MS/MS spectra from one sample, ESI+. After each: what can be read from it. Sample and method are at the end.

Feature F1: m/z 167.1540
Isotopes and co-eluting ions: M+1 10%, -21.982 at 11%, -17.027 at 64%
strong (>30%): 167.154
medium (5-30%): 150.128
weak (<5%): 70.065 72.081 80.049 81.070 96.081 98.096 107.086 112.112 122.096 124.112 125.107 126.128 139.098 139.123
The ion is C10H19N2+. Likely class: Organonitrogen compounds. Elutes at 11.8 min.
Annotated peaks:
  70.065 = C4H8N+ loss of C6H11N
  72.081 = C4H10N+ loss of C6H9N
  80.049 = C5H6N+ loss of C5H13N
  81.070 = C6H9+ loss of C4H10N2
  96.081 = C6H10N+ loss of C4H9N
  98.096 = C6H12N+ loss of C4H7N
  107.086 = C8H11+ loss of C2H8N2
  112.112 = C7H14N+ loss of C3H5N
  122.096 = C8H12N+ loss of C2H7N
  124.112 = C8H14N+ loss of C2H5N
  125.107 = C7H13N2+ loss of C3H6
  126.128 = C8H16N+ loss of C2H3N
  139.123 = C8H15N2+ loss of C2H4
  150.128 = C10H16N+ loss of NH3
  167.154 = C10H19N2+ (precursor)

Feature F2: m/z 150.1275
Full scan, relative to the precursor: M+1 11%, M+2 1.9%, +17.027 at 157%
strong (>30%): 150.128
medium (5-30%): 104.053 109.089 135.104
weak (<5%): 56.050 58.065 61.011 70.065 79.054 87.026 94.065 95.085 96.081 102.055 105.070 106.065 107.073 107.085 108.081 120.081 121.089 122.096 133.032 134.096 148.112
The ion is C10H16N+. Elutes at 11.8 min.
Annotated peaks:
  56.050 = C3H6N+ loss of C7H10
  58.065 = C3H8N+ loss of C7H8
  70.065 = C4H8N+ loss of C6H8
  79.054 = C6H7+ loss of C4H9N
  94.065 = C6H8N+ loss of C4H8
  95.085 = C7H11+ loss of C3H5N
  96.081 = C6H10N+ loss of C4H6
  105.070 = C8H9+ loss of C2H7N
  106.065 = C7H8N+ loss of C3H8
  107.085 = C8H11+ loss of C2H5N
  108.081 = C7H10N+ loss of C3H6
  120.081 = C8H10N+ loss of C2H6
  121.089 = C8H11N+•
  122.096 = C8H12N+ loss of C2H4
  134.096 = C9H12N+ loss of CH4
  135.104 = C9H13N+•
  150.128 = C10H16N+ (precursor)

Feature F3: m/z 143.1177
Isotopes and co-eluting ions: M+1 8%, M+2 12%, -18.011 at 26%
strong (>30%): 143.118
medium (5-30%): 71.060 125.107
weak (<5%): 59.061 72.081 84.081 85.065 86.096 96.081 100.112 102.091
The ion is C7H15N2O+. Elutes at 11.8 min.
Annotated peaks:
  59.061 = C2H7N2+ loss of C5H8O
  71.060 = C3H7N2+ loss of C4H8O
  72.081 = C4H10N+ loss of C3H5NO
  84.081 = C5H10N+ loss of C2H5NO
  85.065 = C5H9O+ loss of C2H6N2
  86.096 = C5H12N+ loss of C2H3NO
  96.081 = C6H10N+ loss of CH5NO
  100.112 = C6H14N+ loss of HNCO
  102.091 = C5H12NO+ loss of C2H3N
  125.107 = C7H13N2+ loss of H2O
  143.118 = C7H15N2O+ (precursor)

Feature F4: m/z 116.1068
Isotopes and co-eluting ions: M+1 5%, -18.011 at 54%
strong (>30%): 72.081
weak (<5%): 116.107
The ion is C6H14NO+. Elutes at 11.8 min.
Annotated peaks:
  72.081 = C4H10N+ loss of C2H4O
  116.107 = C6H14NO+ (precursor)

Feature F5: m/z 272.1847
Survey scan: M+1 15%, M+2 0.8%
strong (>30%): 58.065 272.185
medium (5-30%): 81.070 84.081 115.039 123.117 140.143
The ion is C14H26NO4+. Elutes at 11.9 min.
Annotated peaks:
  58.065 = C3H8N+
  81.070 = C6H9+
  84.081 = C5H10N+
  115.039 = C5H7O3+
  123.117 = C9H15+
  140.143 = C9H18N+
  272.185 = C14H26NO4+ (precursor)

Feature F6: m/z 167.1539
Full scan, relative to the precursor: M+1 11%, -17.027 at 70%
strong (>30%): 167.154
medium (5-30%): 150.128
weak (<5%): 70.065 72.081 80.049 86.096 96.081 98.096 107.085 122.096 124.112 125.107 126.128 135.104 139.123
The ion is C10H19N2+. Elutes at 11.9 min.
Annotated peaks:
  70.065 = C4H8N+ loss of C6H11N
  72.081 = C4H10N+ loss of C6H9N
  80.049 = C5H6N+ loss of C5H13N
  86.096 = C5H12N+ loss of C5H7N
  96.081 = C6H10N+ loss of C4H9N
  98.096 = C6H12N+ loss of C4H7N
  107.085 = C8H11+ loss of C2H8N2
  122.096 = C8H12N+ loss of C2H7N
  124.112 = C8H14N+ loss of C2H5N
  125.107 = C7H13N2+ loss of C3H6
  126.128 = C8H16N+ loss of C2H3N
  139.123 = C8H15N2+ loss of C2H4
  150.128 = C10H16N+ loss of NH3
  167.154 = C10H19N2+ (precursor)

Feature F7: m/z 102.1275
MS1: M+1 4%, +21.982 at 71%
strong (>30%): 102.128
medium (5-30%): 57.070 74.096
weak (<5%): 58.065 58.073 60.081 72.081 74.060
C6H16N+; most likely C6H15N as [M+H]+. No structure assigned. Elutes at 11.9 min.
Annotated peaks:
  57.070 = C4H9+ loss of C2H7N
  58.065 = C3H8N+ loss of C3H8
  60.081 = C3H10N+ loss of C3H6
  72.081 = C4H10N+ loss of C2H6
  74.096 = C4H12N+ loss of C2H4
  102.128 = C6H16N+ (precursor)
Chance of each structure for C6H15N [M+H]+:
  Triethylamine, CCN(CC)CC (0.44)
  something else (0.56)

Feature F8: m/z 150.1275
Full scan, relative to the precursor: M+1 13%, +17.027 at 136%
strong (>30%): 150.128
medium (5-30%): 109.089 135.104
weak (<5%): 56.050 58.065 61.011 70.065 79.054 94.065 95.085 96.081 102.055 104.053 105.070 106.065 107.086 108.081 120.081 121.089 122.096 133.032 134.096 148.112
The ion is C10H16N+. Elutes at 11.9 min.
Annotated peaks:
  56.050 = C3H6N+ loss of C7H10
  58.065 = C3H8N+ loss of C7H8
  70.065 = C4H8N+ loss of C6H8
  79.054 = C6H7+ loss of C4H9N
  94.065 = C6H8N+ loss of C4H8
  95.085 = C7H11+ loss of C3H5N
  96.081 = C6H10N+ loss of C4H6
  105.070 = C8H9+ loss of C2H7N
  106.065 = C7H8N+ loss of C3H8
  107.086 = C8H11+ loss of C2H5N
  108.081 = C7H10N+ loss of C3H6
  120.081 = C8H10N+ loss of C2H6
  121.089 = C8H11N+•
  122.096 = C8H12N+ loss of C2H4
  134.096 = C9H12N+ loss of CH4
  135.104 = C9H13N+•
  150.128 = C10H16N+ (precursor)

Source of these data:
Organism: Mus musculus
Instrument: Thermo Exactive Plus Orbitrap
Method: HILIC, positive mode
Material: bone marrow-derived macrophages
Time: 9 h
Genotype: wild type
Treatment: cystine starvation
Sample: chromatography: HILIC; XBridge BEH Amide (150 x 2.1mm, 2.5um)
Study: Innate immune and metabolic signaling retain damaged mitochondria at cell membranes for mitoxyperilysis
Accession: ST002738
